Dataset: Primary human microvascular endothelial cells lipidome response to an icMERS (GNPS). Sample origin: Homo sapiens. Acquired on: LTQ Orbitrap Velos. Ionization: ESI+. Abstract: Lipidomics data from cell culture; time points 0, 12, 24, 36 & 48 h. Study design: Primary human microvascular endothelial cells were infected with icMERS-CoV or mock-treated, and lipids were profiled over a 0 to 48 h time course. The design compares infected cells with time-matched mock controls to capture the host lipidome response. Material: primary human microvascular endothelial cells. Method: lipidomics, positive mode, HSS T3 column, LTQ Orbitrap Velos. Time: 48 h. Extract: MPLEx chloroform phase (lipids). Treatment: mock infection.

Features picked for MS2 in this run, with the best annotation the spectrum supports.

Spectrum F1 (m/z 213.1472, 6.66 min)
[95.0849,192] = C7H11+
[119.0486,543]
[121.1005,184] = C9H13+ (C3H8O3 lost)
[135.1159,182] = C10H15+ (C2H6O3 lost)
[139.0020,549]
[139.1111,156] = C9H15O+ (C3H6O2 lost)
[149.1318,190] = C11H17+ (CH2O2 + H2O lost)
[153.0907,149] = C9H13O2+ (C3H8O lost)
[167.1425,369] = C11H19O+ (CH2O2 lost)
[171.1159,184]
[177.1264,152] = C12H17O+ (2 H2O lost)
[185.0954,493]
[195.0798,161]
[195.1371,999] = C12H19O2+ (H2O lost)
ID: Composition C12H21O3+; not identified further. Confidence 0.99.
Chance of each structure for C12H20O3 [M+H]+: 0.10 Dihydrojasmonic Acid, CCCCCC1C(=O)CCC1CC(=O)O; 0.90 none of these

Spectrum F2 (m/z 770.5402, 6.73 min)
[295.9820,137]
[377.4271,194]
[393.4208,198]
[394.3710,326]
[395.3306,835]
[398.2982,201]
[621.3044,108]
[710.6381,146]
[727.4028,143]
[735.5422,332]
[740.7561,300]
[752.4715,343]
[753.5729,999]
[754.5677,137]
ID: Unassigned.

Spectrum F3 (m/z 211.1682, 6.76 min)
[95.0848,47] = C7H11+
[97.1006,29] = C7H13+
[109.1006,97] = C8H13+
[123.0800,62] = C8H11O+ (C5H12O lost)
[123.1163,47] = C9H15+ (C4H8O2 lost)
[127.0748,87] = C7H11O2+ (C6H12 lost)
[137.0956,29] = C9H13O+ (C4H10O lost)
[141.0905,53] = C8H13O2+ (C5H10 lost)
[151.1112,53] = C10H15O+ (C3H8O lost)
[155.1059,23] = C9H15O2+ (C4H8 lost)
[165.1631,127] = C12H21+ (CH2O2 lost)
[193.1217,44]
[193.1582,29] = C13H21O+ (H2O lost)
[211.1685,999] = C13H23O2+ (precursor)
ID: Ion C13H23O2+, likely [M+H]+ of C13H22O2; structure open. Confidence 0.97.
Chance of each structure for C13H22O2 [M+H]+: 0.17 2-heptyl-3,4-dimethyl-2H-furan-5-one, CCCCCCCC1OC(=O)C(C)=C1C; 0.04 5-methyl-3-(5-methylheptyl)furan-2(5H)-one, CCC(C)CCCCC1=CC(C)OC1=O; 0.03 3-nonylideneoxolan-2-one, CCCCCCCCC=C1CCOC1=O; 0.76 none of these

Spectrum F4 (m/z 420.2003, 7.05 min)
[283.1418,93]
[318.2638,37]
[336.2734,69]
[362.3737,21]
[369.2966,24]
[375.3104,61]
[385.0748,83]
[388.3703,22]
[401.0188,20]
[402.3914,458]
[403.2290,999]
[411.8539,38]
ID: Unknown.

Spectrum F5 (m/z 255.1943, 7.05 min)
[95.0848,192] = C7H11+
[107.0849,193] = C8H11+
[109.1005,382] = C8H13+
[121.1006,209] = C9H13+
[123.1163,222] = C9H15+
[137.0955,204] = C9H13O+
[179.1426,179] = C12H19O+ (C3H8O2 lost)
[191.1786,419] = C14H23+ (CH2O2 + H2O lost)
[195.0645,431]
[195.1372,750] = C12H19O2+ (C3H8O lost)
[209.1892,382] = C14H25O+ (CH2O2 lost)
[219.1733,359] = C15H23O+ (2 H2O lost)
[223.0957,285]
[237.1838,999] = C15H25O2+ (H2O lost)
ID: Ion C15H27O3+, likely [M+H]+ of C15H26O3; structure open. Confidence 0.92.

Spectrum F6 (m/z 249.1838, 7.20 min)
[127.0749,226] = C7H11O2+
[135.0800,236] = C9H11O+
[149.0592,210] = C9H9O2+
[149.0956,110] = C10H13O+
[151.0748,148] = C9H11O2+ (C7H14 lost)
[165.0903,115] = C10H13O2+ (C6H12 lost)
[175.1111,206] = C12H15O+ (C4H10O lost)
[179.1060,109] = C11H15O2+ (C5H10 lost)
[191.1059,101] = C12H15O2+ (C4H10 lost)
[193.1216,116] = C12H17O2+ (C4H8 lost)
[203.1424,143] = C14H19O+ (C2H6O lost)
[231.1372,200]
[231.1737,163] = C16H23O+ (H2O lost)
[249.1839,999] = C16H25O2+ (precursor)
ID: Composition C16H25O2+; not identified further. Confidence 1.00.

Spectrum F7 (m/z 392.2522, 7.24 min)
[207.1122,22]
[308.1956,999] = C16H26N3O3+ (C5H8O lost)
[374.2423,499] = C21H32N3O3+ (H2O lost)
[392.2528,500] = C21H34N3O4+ (precursor)
ID: Ion C21H34N3O4+, likely [M+H]+ of C21H33N3O4; structure open. Confidence 0.99.
Chance of each structure for C21H33N3O4 [M+H]+: 0.04 CC(C)(C)C(=O)Nc1cc(NC(=O)C(C)(C)C)c(O)c(NC(=O)C(C)(C)C)c1 (in silico); 0.04 CC(C)CC(=O)Nc1cc(NC(=O)CC(C)C)c(O)c(NC(=O)CC(C)C)c1 (in silico); 0.03 CCCCC(=O)Nc1cc(NC(=O)CCCC)c(O)c(NC(=O)CCCC)c1 (in silico); 0.89 none of these

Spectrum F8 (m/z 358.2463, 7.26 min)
[191.1063,30]
[218.1281,29]
[257.1644,30]
[275.1748,373] = C16H23N2O2+ (C5H9N lost)
[302.1852,999] = C17H24N3O2+ (C4H8 lost)
[343.2243,77]
[358.2469,312] = C21H32N3O2+ (precursor)
ID: Ion C21H32N3O2+, likely [M+H]+ of C21H31N3O2; structure open. Confidence 0.97.

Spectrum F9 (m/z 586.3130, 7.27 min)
[107.0486,40]
[133.0644,138] = C9H9O+
[135.0800,999] = C9H11O+
[173.0955,132] = C12H13O+
[191.1059,89] = C12H15O2+
[199.1689,62] = C12H23O2+
[216.1225,65] = C10H18NO4+
[285.1475,512] = C18H21O3+
[325.1786,557] = C21H25O3+
[371.2170,43]
[372.2195,33]
[419.2202,109] = C27H31O4+
[457.2360,28]
[569.2879,688] = C36H41O6+ (NH3 lost)
ID: Composition C36H44NO6+; not identified further. Likely class: Benzene and substituted derivatives. Confidence 0.98.

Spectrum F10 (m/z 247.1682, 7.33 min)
[135.0800,44] = C9H11O+
[149.0593,110] = C9H9O2+ (C7H14 lost)
[149.0956,37] = C10H13O+ (C6H10O lost)
[163.1113,28] = C11H15O+ (C5H8O lost)
[175.1113,27] = C12H15O+ (C4H8O lost)
[177.0904,124] = C11H13O2+ (C5H10 lost)
[189.1270,36] = C13H17O+ (C3H6O lost)
[191.1060,197] = C12H15O2+ (C4H8 lost)
[201.1268,97] = C14H17O+ (C2H6O lost)
[203.1424,26] = C14H19O+ (C2H4O lost)
[219.1372,38] = C14H19O2+ (C2H4 lost)
[229.1216,31]
[229.1579,119] = C16H21O+ (H2O lost)
[247.1679,999] = C16H23O2+ (precursor)
ID: Composition C16H23O2+; not identified further. Confidence 1.00.

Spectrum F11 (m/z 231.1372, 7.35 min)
[109.0643,90] = C7H9O+
[133.0643,56] = C9H9O+ (C6H10O lost)
[135.0800,158] = C9H11O+ (C6H8O lost)
[147.0801,91] = C10H11O+ (C5H8O lost)
[149.0593,224] = C9H9O2+ (C6H10 lost)
[161.0957,125] = C11H13O+ (C4H6O lost)
[175.0750,83] = C11H11O2+ (C4H8 lost)
[175.1112,204] = C12H15O+ (C3H4O lost)
[189.0904,52] = C12H13O2+ (C3H6 lost)
[189.1269,117] = C13H17O+ (C2H2O lost)
[203.0699,121]
[203.1060,133] = C13H15O2+ (C2H4 lost)
[203.1424,173] = C14H19O+ (CO lost)
[231.1370,999] = C15H19O2+ (precursor)
ID: Composition C15H19O2+; not identified further. Confidence 0.99.

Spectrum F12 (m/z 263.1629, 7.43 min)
[113.0591,83] = C6H9O2+
[121.0277,45] = C7H5O2+
[135.0800,49] = C9H11O+
[141.0904,99] = C8H13O2+
[149.0591,999] = C9H9O2+
[175.1110,42] = C12H15O+ (C4H8O2 lost)
[177.0901,95] = C11H13O2+ (C5H10O lost)
[189.0902,187] = C12H13O2+ (C4H10O lost)
[189.1267,108] = C13H17O+ (C3H6O2 lost)
[217.1214,141] = C14H17O2+ (C2H6O lost)
[235.1320,112] = C14H19O3+ (C2H4 lost)
[245.1164,73]
[245.1526,142] = C16H21O2+ (H2O lost)
[263.1628,516] = C16H23O3+ (precursor)
ID: Ion C16H23O3+, likely [M+H]+ of C16H22O3; structure open. Confidence 0.88.

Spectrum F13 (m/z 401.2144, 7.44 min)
[101.0591,206] = C5H9O2+
[111.0435,654] = C6H7O2+
[119.0485,71] = C8H7O+
[129.0541,635] = C6H9O3+
[147.0646,69] = C6H11O4+
[183.1008,427] = C10H15O3+
[201.1115,999] = C10H17O4+
[255.1583,73] = C14H23O4+
[401.2121,27] = C20H33O8+ (precursor)
ID: Composition C20H33O8+; not identified further. Confidence 1.00.

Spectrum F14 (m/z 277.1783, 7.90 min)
[95.0848,23]
[109.1006,67] = C8H13+
[121.0278,33]
[135.0799,51] = C9H11O+
[137.0591,85] = C8H9O2+
[149.0592,200] = C9H9O2+
[165.0539,328] = C9H9O3+
[175.1110,52] = C12H15O+
[179.1058,31]
[193.1216,147] = C12H17O2+ (C5H8O lost)
[203.1060,28]
[221.1164,999] = C13H17O3+ (C4H8 lost)
[259.1672,34]
[277.1786,449] = C17H25O3+ (precursor)
ID: Ion C17H25O3+, likely [M+H]+ of C17H24O3; structure open. Confidence 0.78.

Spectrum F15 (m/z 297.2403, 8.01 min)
[109.1007,214] = C8H13+
[123.1163,92] = C9H15+
[137.0959,60] = C9H13O+
[139.1113,63] = C9H15O+
[147.0800,84] = C10H11O+
[149.1319,140] = C11H17+
[151.1476,74] = C11H19+
[175.0748,173]
[233.2255,138] = C17H29+ (CH2O2 + H2O lost)
[243.2101,70] = C18H27+ (3 H2O lost)
[251.2361,120] = C17H31O+ (CH2O2 lost)
[261.2205,170] = C18H29O+ (2 H2O lost)
[279.2307,999] = C18H31O2+ (H2O lost)
[297.2391,163] = C18H33O3+ (precursor)
ID: Ion C18H33O3+, likely [M+H]+ of C18H32O3; structure open. Confidence 0.76.

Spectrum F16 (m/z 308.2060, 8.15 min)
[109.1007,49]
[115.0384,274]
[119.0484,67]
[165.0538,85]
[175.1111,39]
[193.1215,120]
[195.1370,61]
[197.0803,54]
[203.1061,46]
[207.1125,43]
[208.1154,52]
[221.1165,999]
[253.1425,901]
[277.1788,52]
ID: No confident match or formula.

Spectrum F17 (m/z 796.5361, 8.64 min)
[121.0642,125] = C8H9O+
[131.0698,137] = C6H11O3+
[133.0854,999] = C6H13O3+
[147.0799,124] = C10H11O+
[165.0905,181] = C10H13O2+
[175.0959,103] = C8H15O4+
[177.1114,328] = C8H17O4+
[191.1059,75] = C12H15O2+
[209.1164,73] = C12H17O3+
[233.1890,448] = C16H25O+
[259.2047,95] = C18H27O+
[277.2151,843] = C18H29O2+
[321.2411,110] = C20H33O3+
[796.5387,88] = C40H78NO14+ (precursor)
ID: Ion C40H78NO14+, likely [M+NH4]+ of C40H74O14; structure open. Confidence 0.92.
Chance of each structure for C40H74O14 [M+NH4]+: 0.46 Triton X-100.13, CC(C)(C)CC(C)(C)c1ccc(OCCOCCOCCOCCOCCOCCOCCOCCOCCOCCOCCOCCOCCO)cc1; 0.13 CCCCCCCCc1ccc(OCCOCCOCCOCCOCCOCCOCCOCCOCCOCCOCCOCCOCCO)cc1; 0.41 none of these

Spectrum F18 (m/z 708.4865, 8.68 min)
[121.0643,245] = C8H9O+
[131.0699,90] = C6H11O3+
[133.0854,986] = C6H13O3+
[147.0800,194] = C10H11O+
[149.0956,82] = C10H13O+
[165.0905,276] = C10H13O2+
[175.0959,55] = C8H15O4+
[177.1115,244] = C8H17O4+
[191.1060,77] = C12H15O2+
[209.1165,90] = C12H17O3+
[233.1892,701] = C16H25O+
[259.2048,88] = C18H27O+
[277.2153,999] = C18H29O2+
[321.2417,61] = C20H33O3+
ID: Ion C36H70NO12+, likely [M+NH4]+ of C36H66O12; structure open. Confidence 0.90.
Chance of each structure for C36H66O12 [M+NH4]+: 0.44 Octoxynol-11, CC(C)(C)CC(C)(C)c1ccc(OCCOCCOCCOCCOCCOCCOCCOCCOCCOCCOCCO)cc1; 0.20 CCCCCCCCc1ccc(OCCOCCOCCOCCOCCOCCOCCOCCOCCOCCOCCO)cc1; 0.36 none of these

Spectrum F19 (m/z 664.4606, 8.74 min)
[121.0643,215] = C8H9O+
[131.0699,78] = C6H11O3+
[133.0854,999] = C6H13O3+
[147.0799,155] = C10H11O+
[149.0955,62] = C10H13O+
[165.0905,293] = C10H13O2+
[177.1115,277] = C8H17O4+
[191.1059,75] = C12H15O2+
[209.1165,119] = C12H17O3+
[233.1891,581] = C16H25O+
[259.2048,94] = C18H27O+
[277.2152,964] = C18H29O2+
[321.2414,91] = C20H33O3+
[496.2672,67]
ID: Ion C34H66NO11+, likely [M+NH4]+ of C34H62O11; structure open. Likely class: Benzene and substituted derivatives. Confidence 0.97.
Chance of each structure for C34H62O11 [M+NH4]+: 0.47 Oxtoxynol-10, CC(C)(C)CC(C)(C)c1ccc(OCCOCCOCCOCCOCCOCCOCCOCCOCCOCCO)cc1; 0.09 CCCCCCCCc1ccc(OCCOCCOCCOCCOCCOCCOCCOCCOCCOCCO)cc1; 0.03 CCCCCC(C)(C)c1ccc(OCCOCCOCCOCCOCCOCCOCCOCCOCCOCCO)cc1; 0.41 none of these

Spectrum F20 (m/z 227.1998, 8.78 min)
[95.0849,238] = C7H11+
[107.0849,89] = C8H11+
[109.1006,303] = C8H13+
[121.1005,239] = C9H13+
[123.1163,180] = C9H15+
[125.0957,81] = C8H13O+
[135.0798,72]
[135.1163,223]
[139.1111,83] = C9H15O+ (C5H12O lost)
[149.1318,300] = C11H17+ (C3H10O2 lost)
[151.1475,659] = C11H19+ (C3H8O2 lost)
[191.1787,635] = C14H23+ (2 H2O lost)
[209.1895,99] = C14H25O+ (H2O lost)
[227.1993,999] = C14H27O2+ (precursor)
ID: Composition C14H27O2+; not identified further. Confidence 1.00.

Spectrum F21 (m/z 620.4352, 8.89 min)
[121.0642,218] = C8H9O+
[131.0697,67] = C6H11O3+
[133.0853,994] = C6H13O3+
[147.0799,161] = C10H11O+
[165.0904,351] = C10H13O2+
[177.1114,293] = C8H17O4+
[191.1058,70] = C12H15O2+
[201.1115,101] = C10H17O4+
[209.1164,144] = C12H17O3+
[233.1890,534] = C16H25O+
[259.2046,81] = C18H27O+
[277.2151,999] = C18H29O2+
[321.2411,104] = C20H33O3+
[491.2828,70] = C24H43O10+
ID: Ion C32H62NO10+, likely [M+NH4]+ of C32H58O10; structure open. Confidence 1.00.
Chance of each structure for C32H58O10 [M+NH4]+: 0.44 Igepal CA, CC(C)(C)CC(C)(C)c1ccc(OCCOCCOCCOCCOCCOCCOCCOCCOCCO)cc1; 0.14 CCCCCCCCc1ccc(OCCOCCOCCOCCOCCOCCOCCOCCOCCO)cc1; 0.42 none of these

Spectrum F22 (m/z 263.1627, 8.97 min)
[99.0798,231] = C6H11O+
[113.0955,461] = C7H13O+
[135.0800,385] = C9H11O+
[141.0906,751] = C8H13O2+
[149.0593,716] = C9H9O2+
[165.0905,304] = C10H13O2+ (C6H10O lost)
[175.1111,218] = C12H15O+ (C4H8O2 lost)
[177.0904,305] = C11H13O2+ (C5H10O lost)
[189.1269,719] = C13H17O+ (C3H6O2 lost)
[191.1061,331] = C12H15O2+ (C4H8O lost)
[217.1216,450] = C14H17O2+ (C2H6O lost)
[235.1321,300] = C14H19O3+ (C2H4 lost)
[245.1530,823] = C16H21O2+ (H2O lost)
[263.1630,999] = C16H23O3+ (precursor)
ID: Ion C16H23O3+, likely [M+H]+ of C16H22O3; structure open. Confidence 0.87.

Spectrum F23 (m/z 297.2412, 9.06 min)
[99.0911,205]
[109.1006,185] = C8H13+
[123.1163,122] = C9H15+
[137.0956,74] = C9H13O+
[140.1429,244]
[149.1319,131] = C11H17+
[175.0747,172]
[203.1788,65] = C15H23+ (C3H10O3 lost)
[233.2256,137] = C17H29+ (CH2O2 + H2O lost)
[243.2101,78] = C18H27+ (3 H2O lost)
[251.2364,173] = C17H31O+ (CH2O2 lost)
[261.2206,168] = C18H29O+ (2 H2O lost)
[279.2307,999] = C18H31O2+ (H2O lost)
[297.2398,166] = C18H33O3+ (precursor)
ID: Composition C18H33O3+; not identified further. Confidence 0.99.

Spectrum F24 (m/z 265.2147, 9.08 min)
[109.1008,71] = C8H13+
[123.0801,53] = C8H11O+
[123.1164,67] = C9H15+
[125.0957,44] = C8H13O+
[137.0957,59] = C9H13O+
[149.0592,92]
[149.1321,59] = C11H17+
[151.1477,80] = C11H19+
[181.1218,42] = C11H17O2+ (C6H12 lost)
[189.1632,75] = C14H21+ (C3H8O2 lost)
[207.1738,57] = C14H23O+ (C3H6O lost)
[247.1691,71]
[247.2052,101] = C17H27O+ (H2O lost)
[265.2151,999] = C17H29O2+ (precursor)
ID: Composition C17H29O2+; not identified further. Confidence 1.00.

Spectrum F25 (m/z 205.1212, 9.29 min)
[107.0486,21] = C7H7O+ (C6H10O lost)
[121.1006,22] = C9H13+ (C4H4O2 lost)
[135.0800,74] = C9H11O+ (C4H6O lost)
[135.1164,30] = C10H15+ (C3H2O2 lost)
[149.0592,52] = C9H9O2+ (C4H8 lost)
[149.0956,47] = C10H13O+ (C3H4O lost)
[149.1319,33] = C11H17+ (C2O2 lost)
[159.0799,22] = C11H11O+ (C2H6O lost)
[163.1111,25] = C11H15O+ (C2H2O lost)
[177.0541,36]
[177.0904,108] = C11H13O2+ (C2H4 lost)
[177.1268,177] = C12H17O+ (CO lost)
[187.1113,22] = C13H15O+ (H2O lost)
[205.1216,999] = C13H17O2+ (precursor)
ID: Composition C13H17O2+; not identified further. Confidence 0.99.

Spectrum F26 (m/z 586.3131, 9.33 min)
[107.0486,36]
[133.0643,143] = C9H9O+
[135.0799,999] = C9H11O+
[173.0953,112] = C12H13O+
[191.1060,65] = C12H15O2+
[199.1687,45] = C12H23O2+
[216.1221,42] = C10H18NO4+
[285.1474,501] = C18H21O3+
[325.1785,511] = C21H25O3+
[371.2165,24]
[419.2203,99] = C27H31O4+
[457.2356,28]
[569.2877,667] = C36H41O6+ (NH3 lost)
ID: Composition C36H44NO6+; not identified further. Confidence 0.98.

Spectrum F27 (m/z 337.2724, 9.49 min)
[95.0849,221] = C7H11+
[109.1007,457] = C8H13+
[121.1007,224] = C9H13+
[123.1164,332] = C9H15+
[125.0956,190] = C8H13O+
[137.0956,187] = C9H13O+
[149.0592,469] = C9H9O2+
[149.1320,239] = C11H17+
[151.1476,236] = C11H19+
[191.1788,362] = C14H23+
[225.1454,200]
[281.1297,248]
[319.2616,414] = C21H35O2+ (H2O lost)
[337.2711,999] = C21H37O3+ (precursor)
ID: Composition C21H37O3+; not identified further. Confidence 0.99.

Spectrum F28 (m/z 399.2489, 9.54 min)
[98.9835,87] = H4O4P+
[101.0954,141] = C6H13O+
[124.9992,50] = C2H6O4P+
[143.0098,196] = C2H8O5P+
[199.0722,999] = C6H16O5P+
[243.0984,45] = C8H20O6P+
[299.1606,229] = C12H28O6P+
[343.1287,62]
[399.2432,55]
ID: Tri(butoxyethyl)phosphate, C18H39O7P, [M+H]+, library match (level 2). SMILES CCCCOCCOP(=O)(OCCOCCCC)OCCOCCCC

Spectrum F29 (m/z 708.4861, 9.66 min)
[121.0642,212] = C8H9O+
[131.0698,98] = C6H11O3+
[133.0854,999] = C6H13O3+
[147.0799,171] = C10H11O+
[149.0954,73] = C10H13O+
[165.0904,238] = C10H13O2+
[175.0957,64] = C8H15O4+
[177.1114,252] = C8H17O4+
[191.1060,68] = C12H15O2+
[209.1163,91] = C12H17O3+
[233.1890,576] = C16H25O+
[259.2045,79] = C18H27O+
[277.2151,948] = C18H29O2+
[321.2405,72] = C20H33O3+
ID: Ion C36H70NO12+, likely [M+NH4]+ of C36H66O12; structure open. Confidence 0.90.
Chance of each structure for C36H66O12 [M+NH4]+: 0.44 Octoxynol-11, CC(C)(C)CC(C)(C)c1ccc(OCCOCCOCCOCCOCCOCCOCCOCCOCCOCCOCCO)cc1; 0.20 CCCCCCCCc1ccc(OCCOCCOCCOCCOCCOCCOCCOCCOCCOCCOCCO)cc1; 0.36 none of these

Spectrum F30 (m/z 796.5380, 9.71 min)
[121.0642,205] = C8H9O+
[131.0698,115] = C6H11O3+
[133.0854,999] = C6H13O3+
[147.0799,183] = C10H11O+
[149.0954,85] = C10H13O+
[165.0904,217] = C10H13O2+
[175.0958,67] = C8H15O4+
[177.1114,239] = C8H17O4+
[191.1059,73] = C12H15O2+
[209.1163,75] = C12H17O3+
[233.1890,679] = C16H25O+
[259.2047,101] = C18H27O+
[277.2151,907] = C18H29O2+
[321.2410,58] = C20H33O3+
ID: Ion C40H78NO14+, likely [M+NH4]+ of C40H74O14; structure open. Confidence 0.92.
Chance of each structure for C40H74O14 [M+NH4]+: 0.46 Triton X-100.13, CC(C)(C)CC(C)(C)c1ccc(OCCOCCOCCOCCOCCOCCOCCOCCOCCOCCOCCOCCOCCO)cc1; 0.13 CCCCCCCCc1ccc(OCCOCCOCCOCCOCCOCCOCCOCCOCCOCCOCCOCCOCCO)cc1; 0.41 none of these

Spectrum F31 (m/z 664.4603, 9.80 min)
[121.0643,214] = C8H9O+
[131.0698,83] = C6H11O3+
[133.0854,999] = C6H13O3+
[147.0800,155] = C10H11O+
[149.0957,53] = C10H13O+
[165.0905,272] = C10H13O2+
[175.0960,57] = C8H15O4+
[177.1115,266] = C8H17O4+
[191.1060,74] = C12H15O2+
[209.1164,112] = C12H17O3+
[233.1891,551] = C16H25O+
[259.2049,85] = C18H27O+
[277.2152,937] = C18H29O2+
[321.2411,70] = C20H33O3+
ID: Ion C34H66NO11+, likely [M+NH4]+ of C34H62O11; structure open. Likely class: Benzene and substituted derivatives. Confidence 0.97.
Chance of each structure for C34H62O11 [M+NH4]+: 0.47 Oxtoxynol-10, CC(C)(C)CC(C)(C)c1ccc(OCCOCCOCCOCCOCCOCCOCCOCCOCCOCCO)cc1; 0.09 CCCCCCCCc1ccc(OCCOCCOCCOCCOCCOCCOCCOCCOCCOCCO)cc1; 0.03 CCCCCC(C)(C)c1ccc(OCCOCCOCCOCCOCCOCCOCCOCCOCCOCCO)cc1; 0.41 none of these

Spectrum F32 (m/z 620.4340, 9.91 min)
[121.0643,219] = C8H9O+
[131.0698,75] = C6H11O3+
[133.0854,992] = C6H13O3+
[147.0800,132] = C10H11O+
[165.0904,327] = C10H13O2+
[177.1114,302] = C8H17O4+
[191.1060,66] = C12H15O2+
[209.1164,144] = C12H17O3+
[233.1891,483] = C16H25O+
[259.2049,78] = C18H27O+
[277.2152,999] = C18H29O2+
[321.2413,109] = C20H33O3+
[491.2838,55] = C24H43O10+
[603.4082,53] = C32H59O10+ (NH3 lost)
ID: Ion C32H62NO10+, likely [M+NH4]+ of C32H58O10; structure open. Confidence 1.00.
Chance of each structure for C32H58O10 [M+NH4]+: 0.44 Igepal CA, CC(C)(C)CC(C)(C)c1ccc(OCCOCCOCCOCCOCCOCCOCCOCCOCCO)cc1; 0.14 CCCCCCCCc1ccc(OCCOCCOCCOCCOCCOCCOCCOCCOCCO)cc1; 0.42 none of these

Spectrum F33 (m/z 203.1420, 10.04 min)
[107.0487,71] = C7H7O+ (C7H12 lost)
[121.0643,14]
[133.0644,42] = C9H9O+ (C5H10 lost)
[133.1007,22] = C10H13+ (C4H6O lost)
[135.0801,418] = C9H11O+ (C5H8 lost)
[147.0801,34] = C10H11O+ (C4H8 lost)
[147.1164,23] = C11H15+ (C3H4O lost)
[149.0956,19] = C10H13O+ (C4H6 lost)
[161.0957,372] = C11H13O+ (C3H6 lost)
[161.1319,24] = C12H17+ (C2H2O lost)
[175.0752,49]
[175.1113,174] = C12H15O+ (C2H4 lost)
[185.1319,13]
[203.1423,999] = C14H19O+ (precursor)
ID: Composition C14H19O+; not identified further. Confidence 0.99.
